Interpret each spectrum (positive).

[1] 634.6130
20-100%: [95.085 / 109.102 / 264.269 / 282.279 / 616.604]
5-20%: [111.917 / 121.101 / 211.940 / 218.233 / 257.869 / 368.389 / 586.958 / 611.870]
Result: ceramide; Cer 18:1;O2/23:1; C41H79NO3; [M+H]+. tR 63.3 min.
Peak assignments: 95.085 = C7H11+; 109.102 = C8H13+; 121.101 = C9H13+; 264.269 = C18H34N+; 282.279 = C18H36NO+; 368.389 = C24H50NO+; 616.604 = C41H78NO2+ loss of H2O

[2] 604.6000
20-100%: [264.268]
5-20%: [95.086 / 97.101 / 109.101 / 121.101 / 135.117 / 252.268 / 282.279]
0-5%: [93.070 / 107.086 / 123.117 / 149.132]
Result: Lipid: Cer 18:1;O2/22:0 (C40H79NO3, [M+H-H2O]+). Double-bond positions are not determined. tR 62.0 min.
Peak assignments: 95.086 = C7H11+; 97.101 = C7H13+; 109.101 = C8H13+; 121.101 = C9H13+; 135.117 = C10H15+; 252.268 = C17H34N+; 264.268 = C18H34N+; 282.279 = C18H36NO+

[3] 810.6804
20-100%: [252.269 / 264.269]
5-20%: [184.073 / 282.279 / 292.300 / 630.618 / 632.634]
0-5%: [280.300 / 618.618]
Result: HexCer 18:1;O2/24:1, C48H91NO8, [M+H]+; hexosylceramide by its class-specific fragments. Double-bond positions are not determined. tR 63.3 min.
Peak assignments: 252.269 = C17H34N+; 264.269 = C18H34N+; 282.279 = C18H36NO+; 292.300 = C20H38N+; 630.618 = C42H80NO2+; 632.634 = C42H82NO2+

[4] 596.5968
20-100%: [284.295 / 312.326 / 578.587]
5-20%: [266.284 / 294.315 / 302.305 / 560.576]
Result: [M+H]+ of Cer 38:0;O2, C38H77NO3; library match, given at the level the spectrum supports. Sum composition; the individual chains are not resolved. Class: ceramide. tR 62.9 min.
Peak assignments: 266.284 = C18H36N+; 284.295 = C18H38NO+; 294.315 = C20H40N+; 302.305 = C18H40NO2+; 312.326 = C20H42NO+; 560.576 = C38H74NO+ loss of 2 H2O; 578.587 = C38H76NO2+ loss of H2O

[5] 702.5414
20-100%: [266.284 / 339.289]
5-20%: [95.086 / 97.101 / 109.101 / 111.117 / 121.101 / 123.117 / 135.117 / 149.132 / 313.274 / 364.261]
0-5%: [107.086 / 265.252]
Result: Likely formula C39H76NO7P ([M+H]+, ion C39H77NO7P+). Likely class: Glycerophospholipids. tR 61.7 min.
Peak assignments: 95.086 = C7H11+; 97.101 = C7H13+; 107.086 = C8H11+; 109.101 = C8H13+; 111.117 = C8H15+; 121.101 = C9H13+; 123.117 = C9H15+; 135.117 = C10H15+; 149.132 = C11H17+; 265.252 = C18H33O+; 266.284 = C18H36N+; 313.274 = C19H37O3+; 339.289 = C21H39O3+

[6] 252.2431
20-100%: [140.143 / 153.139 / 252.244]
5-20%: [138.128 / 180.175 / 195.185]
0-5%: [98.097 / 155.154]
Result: Likely formula C15H29N3 ([M+H]+, ion C15H30N3+). tR 61.6 min.
Peak assignments: 138.128 = C9H16N+; 140.143 = C9H18N+; 153.139 = C9H17N2+ loss of C6H13N; 155.154 = C9H19N2+ loss of C6H11N; 180.175 = C12H22N+ loss of C3H8N2; 195.185 = C12H23N2+ loss of C3H7N; 252.244 = C15H30N3+ precursor

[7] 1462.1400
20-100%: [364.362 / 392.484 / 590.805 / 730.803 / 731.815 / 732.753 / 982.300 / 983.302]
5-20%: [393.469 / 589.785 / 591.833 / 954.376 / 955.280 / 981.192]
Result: Not annotated. tR 61.2 min.

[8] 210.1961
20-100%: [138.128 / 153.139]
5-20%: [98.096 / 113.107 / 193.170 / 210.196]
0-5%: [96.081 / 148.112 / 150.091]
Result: Likely formula C12H23N3 ([M+H]+, ion C12H24N3+). tR 63.3 min.
Peak assignments: 96.081 = C6H10N+; 98.096 = C6H12N+; 113.107 = C6H13N2+ loss of C6H11N; 138.128 = C9H16N+ loss of C3H8N2; 153.139 = C9H17N2+ loss of C3H7N; 193.170 = C12H21N2+ loss of NH3; 210.196 = C12H24N3+ precursor

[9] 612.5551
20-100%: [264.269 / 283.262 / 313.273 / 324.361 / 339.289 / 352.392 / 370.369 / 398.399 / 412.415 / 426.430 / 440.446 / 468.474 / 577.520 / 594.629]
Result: The ion is C37H74NO5+. Likely class: Glycerolipids. tR 61.8 min.
Peak assignments: 264.269 = C18H34N+; 283.262 = C18H35O2+; 313.273 = C19H37O3+; 324.361 = C22H46N+; 339.289 = C21H39O3+; 352.392 = C24H50N+; 370.369 = C23H48NO2+; 398.399 = C25H52NO2+; 412.415 = C26H54NO2+; 426.430 = C27H56NO2+; 440.446 = C28H58NO2+; 577.520 = C37H69O4+ loss of H2O + NH3

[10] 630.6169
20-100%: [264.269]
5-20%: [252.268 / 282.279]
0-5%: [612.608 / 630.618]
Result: Level 3: Cer 18:1;O2/24:1 | C42H81NO3 | [M+H-H2O]+. Double-bond positions are not determined. tR 61.9 min.
Peak assignments: 252.268 = C17H34N+; 264.269 = C18H34N+; 282.279 = C18H36NO+; 612.608 = C42H78NO+ loss of H2O; 630.618 = C42H80NO2+ precursor

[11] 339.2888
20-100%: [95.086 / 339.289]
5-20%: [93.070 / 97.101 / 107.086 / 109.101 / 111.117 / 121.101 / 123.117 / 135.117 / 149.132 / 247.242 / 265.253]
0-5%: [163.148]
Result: The ion is C21H39O3+. Co-elutes with scan 9, which gives this ion as a fragment: possibly formed in the source. tR 61.8 min.
Peak assignments: 93.070 = C7H9+; 95.086 = C7H11+; 97.101 = C7H13+; 107.086 = C8H11+; 109.101 = C8H13+; 111.117 = C8H15+; 121.101 = C9H13+; 123.117 = C9H15+; 135.117 = C10H15+; 149.132 = C11H17+; 163.148 = C12H19+; 247.242 = C18H31+ loss of C3H8O3; 265.253 = C18H33O+ loss of C3H6O2; 339.289 = C21H39O3+ precursor

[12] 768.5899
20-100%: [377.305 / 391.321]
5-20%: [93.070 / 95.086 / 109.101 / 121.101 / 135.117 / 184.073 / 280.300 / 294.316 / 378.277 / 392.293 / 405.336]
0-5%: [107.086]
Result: The ion is C44H83NO7P+. Likely class: Glycerophospholipids. tR 61.5 min.
Peak assignments: 93.070 = C7H9+; 95.086 = C7H11+; 107.086 = C8H11+; 109.101 = C8H13+; 121.101 = C9H13+; 135.117 = C10H15+; 184.073 = C5H15NO4P+; 280.300 = C19H38N+; 294.316 = C20H40N+; 377.305 = C24H41O3+; 391.321 = C25H43O3+; 405.336 = C26H45O3+

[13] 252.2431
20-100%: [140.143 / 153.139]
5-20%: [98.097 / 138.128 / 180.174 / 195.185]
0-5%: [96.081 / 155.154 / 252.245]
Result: Likely formula C15H29N3 ([M+H]+, ion C15H30N3+). tR 62.6 min.
Peak assignments: 98.097 = C6H12N+; 138.128 = C9H16N+; 140.143 = C9H18N+; 153.139 = C9H17N2+ loss of C6H13N; 180.174 = C12H22N+ loss of C3H8N2; 195.185 = C12H23N2+ loss of C3H7N; 252.245 = C15H30N3+ precursor

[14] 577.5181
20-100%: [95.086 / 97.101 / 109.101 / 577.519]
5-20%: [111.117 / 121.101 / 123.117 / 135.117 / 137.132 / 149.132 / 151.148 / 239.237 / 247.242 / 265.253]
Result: The ion is C37H69O4+. Likely class: Glycerolipids. tR 61.8 min.
Peak assignments: 95.086 = C7H11+; 97.101 = C7H13+; 109.101 = C8H13+; 111.117 = C8H15+; 121.101 = C9H13+; 123.117 = C9H15+; 135.117 = C10H15+; 137.132 = C10H17+; 149.132 = C11H17+; 151.148 = C11H19+; 239.237 = C16H31O+; 247.242 = C18H31+; 265.253 = C18H33O+; 577.519 = C37H69O4+ precursor

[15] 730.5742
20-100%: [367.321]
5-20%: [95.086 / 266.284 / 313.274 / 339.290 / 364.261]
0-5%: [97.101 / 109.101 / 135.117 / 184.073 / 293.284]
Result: The ion is C41H81NO7P+. Likely class: Glycerophospholipids. tR 60.9 min.
Peak assignments: 95.086 = C7H11+; 97.101 = C7H13+; 266.284 = C18H36N+; 293.284 = C20H37O+; 313.274 = C19H37O3+; 339.290 = C21H39O3+; 367.321 = C23H43O3+

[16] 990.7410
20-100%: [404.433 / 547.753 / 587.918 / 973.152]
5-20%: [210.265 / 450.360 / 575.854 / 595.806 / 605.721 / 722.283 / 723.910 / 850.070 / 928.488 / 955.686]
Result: Not annotated. tR 62.4 min.

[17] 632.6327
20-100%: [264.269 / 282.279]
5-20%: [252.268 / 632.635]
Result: [M+H-H2O]+ of Cer 18:1;O2/24:0, C42H83NO3 (rule-based lipid annotation). tR 62.3 min.
Peak assignments: 252.268 = C17H34N+; 264.269 = C18H34N+; 282.279 = C18H36NO+; 632.635 = C42H82NO2+ precursor

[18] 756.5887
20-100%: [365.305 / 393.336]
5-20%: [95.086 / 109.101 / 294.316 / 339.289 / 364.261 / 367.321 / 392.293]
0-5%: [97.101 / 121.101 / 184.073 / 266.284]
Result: The ion is C43H83NO7P+. Likely class: Glycerophospholipids. tR 62.3 min.
Peak assignments: 95.086 = C7H11+; 97.101 = C7H13+; 109.101 = C8H13+; 184.073 = C5H15NO4P+; 294.316 = C20H40N+; 339.289 = C21H39O3+; 365.305 = C23H41O3+; 367.321 = C23H43O3+; 393.336 = C25H45O3+

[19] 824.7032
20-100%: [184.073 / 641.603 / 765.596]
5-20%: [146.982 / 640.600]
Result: Unknown. tR 63.0 min.

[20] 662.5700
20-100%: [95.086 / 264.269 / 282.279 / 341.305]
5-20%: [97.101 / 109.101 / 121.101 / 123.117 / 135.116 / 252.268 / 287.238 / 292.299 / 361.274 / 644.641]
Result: The ion is C41H76NO5+. Likely class: Glycerolipids. tR 62.7 min.
Peak assignments: 95.086 = C7H11+; 97.101 = C7H13+; 109.101 = C8H13+; 121.101 = C9H13+; 123.117 = C9H15+; 135.116 = C10H15+; 252.268 = C17H34N+; 264.269 = C18H34N+; 282.279 = C18H36NO+; 287.238 = C20H31O+; 292.299 = C20H38N+; 341.305 = C21H41O3+; 361.274 = C23H37O3+

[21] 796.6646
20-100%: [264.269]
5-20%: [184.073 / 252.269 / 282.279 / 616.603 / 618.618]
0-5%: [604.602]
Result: Level 3: HexCer 18:1;O2/23:1 | C47H89NO8 | [M+H]+. Double-bond positions are not determined. tR 62.4 min.
Peak assignments: 252.269 = C17H34N+; 264.269 = C18H34N+; 282.279 = C18H36NO+; 616.603 = C41H78NO2+; 618.618 = C41H80NO2+

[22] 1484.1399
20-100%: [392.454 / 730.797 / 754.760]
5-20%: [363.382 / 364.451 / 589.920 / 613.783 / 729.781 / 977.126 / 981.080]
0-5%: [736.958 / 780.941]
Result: Unassigned. tR 61.1 min.

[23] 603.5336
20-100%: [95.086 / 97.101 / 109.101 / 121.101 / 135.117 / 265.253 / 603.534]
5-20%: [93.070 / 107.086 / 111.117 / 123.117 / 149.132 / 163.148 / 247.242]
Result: Likely formula C39H72O5 ([M+H-H2O]+, ion C39H71O4+). Likely class: Glycerolipids. tR 62.1 min.
Peak assignments: 93.070 = C7H9+; 95.086 = C7H11+; 97.101 = C7H13+; 107.086 = C8H11+; 109.101 = C8H13+; 111.117 = C8H15+; 121.101 = C9H13+; 123.117 = C9H15+; 135.117 = C10H15+; 149.132 = C11H17+; 163.148 = C12H19+; 247.242 = C18H31+; 265.253 = C18H33O+; 603.534 = C39H71O4+ precursor

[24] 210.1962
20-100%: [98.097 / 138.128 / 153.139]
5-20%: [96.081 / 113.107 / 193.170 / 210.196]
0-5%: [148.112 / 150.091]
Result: Likely formula C12H23N3 ([M+H]+, ion C12H24N3+). tR 62.2 min.
Peak assignments: 96.081 = C6H10N+; 98.097 = C6H12N+; 113.107 = C6H13N2+ loss of C6H11N; 138.128 = C9H16N+ loss of C3H8N2; 153.139 = C9H17N2+ loss of C3H7N; 193.170 = C12H21N2+ loss of NH3; 210.196 = C12H24N3+ precursor

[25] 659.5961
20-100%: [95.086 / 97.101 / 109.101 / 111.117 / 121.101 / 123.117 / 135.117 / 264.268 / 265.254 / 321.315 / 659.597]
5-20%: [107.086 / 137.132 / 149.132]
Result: Ion formula probably C43H79O4+. tR 62.5 min.
Peak assignments: 95.086 = C7H11+; 97.101 = C7H13+; 107.086 = C8H11+; 109.101 = C8H13+; 111.117 = C8H15+; 121.101 = C9H13+; 123.117 = C9H15+; 135.117 = C10H15+; 137.132 = C10H17+; 149.132 = C11H17+; 265.254 = C18H33O+; 321.315 = C22H41O+; 659.597 = C43H79O4+ precursor

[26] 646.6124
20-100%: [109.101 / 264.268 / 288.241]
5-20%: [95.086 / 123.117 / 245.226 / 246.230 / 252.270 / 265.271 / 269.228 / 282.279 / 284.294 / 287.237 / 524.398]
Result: Lipid: Cer 18:1;O2/24:2 (C42H79NO3, [M+H]+). tR 62.7 min.
Peak assignments: 95.086 = C7H11+; 109.101 = C8H13+; 123.117 = C9H15+; 245.226 = C18H29+; 252.270 = C17H34N+; 264.268 = C18H34N+; 269.228 = C20H29+; 282.279 = C18H36NO+; 284.294 = C18H38NO+; 287.237 = C20H31O+

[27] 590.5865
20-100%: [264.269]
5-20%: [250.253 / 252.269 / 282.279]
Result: Lipid: Cer 18:1;O2/21:0 (C39H77NO3, [M+H-H2O]+). tR 63.3 min.
Peak assignments: 250.253 = C17H32N+; 252.269 = C17H34N+; 264.269 = C18H34N+; 282.279 = C18H36NO+

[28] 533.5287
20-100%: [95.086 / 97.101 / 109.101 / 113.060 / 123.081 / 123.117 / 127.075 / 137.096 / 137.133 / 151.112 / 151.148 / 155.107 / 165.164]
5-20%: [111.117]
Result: The ion is C36H69O2+. tR 62.2 min.
Peak assignments: 95.086 = C7H11+; 97.101 = C7H13+; 109.101 = C8H13+; 111.117 = C8H15+; 113.060 = C6H9O2+; 123.081 = C8H11O+; 123.117 = C9H15+; 127.075 = C7H11O2+; 137.096 = C9H13O+; 137.133 = C10H17+; 151.112 = C10H15O+; 151.148 = C11H19+; 155.107 = C9H15O2+; 165.164 = C12H21+

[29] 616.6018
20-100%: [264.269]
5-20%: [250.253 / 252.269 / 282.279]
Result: The ion is C41H78NO2+. Likely class: Sphingolipids. tR 63.3 min.
Peak assignments: 250.253 = C17H32N+; 252.269 = C17H34N+; 264.269 = C18H34N+; 282.279 = C18H36NO+

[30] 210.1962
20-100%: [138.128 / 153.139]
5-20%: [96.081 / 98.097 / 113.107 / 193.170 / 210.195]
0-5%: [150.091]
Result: Likely formula C12H23N3 ([M+H]+, ion C12H24N3+). tR 61.2 min.
Peak assignments: 96.081 = C6H10N+; 98.097 = C6H12N+; 113.107 = C6H13N2+ loss of C6H11N; 138.128 = C9H16N+ loss of C3H8N2; 153.139 = C9H17N2+ loss of C3H7N; 193.170 = C12H21N2+ loss of NH3; 210.195 = C12H24N3+ precursor

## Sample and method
Organism or sample type: Homo sapiens
Instrument: LTQ Orbitrap Velos
Preparation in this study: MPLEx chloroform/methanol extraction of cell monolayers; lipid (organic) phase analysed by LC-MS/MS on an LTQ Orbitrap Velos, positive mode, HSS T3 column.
Run details: method: lipidomics LC-MS/MS positive mode, HSS T3 column, LTQ Orbitrap Velos; time: 0 h; material: primary human airway epithelial cells; treatment: icMERS-CoV infection
Title: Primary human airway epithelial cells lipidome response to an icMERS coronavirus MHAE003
Tags: omics, lipidomics, MERS-CoV, CoronaMassKB
Accession: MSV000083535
